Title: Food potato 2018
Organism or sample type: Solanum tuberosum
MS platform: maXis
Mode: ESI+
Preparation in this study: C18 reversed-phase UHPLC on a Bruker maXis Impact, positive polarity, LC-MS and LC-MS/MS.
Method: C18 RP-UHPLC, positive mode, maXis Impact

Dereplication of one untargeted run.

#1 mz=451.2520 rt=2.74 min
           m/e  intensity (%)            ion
      136.0739            100
      235.1421             31  C13H19N2O2+
      249.1581             11  C14H21N2O2+
      189.1211              9
      263.1362              9
       86.0957              8      C5H12N+
      137.0771              8
      236.1454              5
      277.1526              4  C15H21N2O3+
-> C22H35N4O6+; most likely C22H34N4O6 as [M+H]+. No structure assigned. Class: Polypeptides. (p = 1.00)

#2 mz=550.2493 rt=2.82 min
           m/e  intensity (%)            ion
      187.1419            100
      215.1370             27
      129.1003             27
      187.0685             25
      222.1097             25
      530.2814             20
      150.0553             18     C8H8NO2+
      159.0751             18   C6H11N2O3+
      136.0738             17
       86.0958             16      C5H12N+
      272.1576             15
       84.0803             15      C5H10N+
      261.0871             13
      188.1453             12
      169.1290             11
      110.0695             10
      531.2881              9
      102.0537              8     C4H8NO2+
      120.0797              7
      147.0745              7
      156.0746              7
      474.2606              7
      216.1330              6   C9H18N3O3+
      223.1105              6
      177.0520              6
      336.1171              6  C7H22N5O8S+
      373.2036              5
      273.1566              5
      201.1226              5   C9H17N2O3+
      218.1488              5   C9H20N3O3+
      171.0730              5
      175.0893              5   C7H15N2OS+
      300.1522              5
      499.7667              5
      141.0625              5
      157.0995              5      C12H13+
-> C22H40N5O9S+; most likely C22H39N5O9S as [M+H]+. No structure assigned. (p = 0.94)

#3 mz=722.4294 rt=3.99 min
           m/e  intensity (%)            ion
      722.4291            100    precursor
      253.1882              4
      704.4200              3 C41H51FN9O+ (loss of H2O)
      129.0503              2
      705.4193              2
      147.0609              1
      271.1991              1
      114.0876              1
      254.1917              1
       85.0263              1
      157.0959              1   C7H13N2O2+
      414.3267              1
      396.3157              1   C18H38N9O+
-> C41H53FN9O2+ fits the precursor and fragments; [M+H]+ of C41H52FN9O2. Structure not assigned.
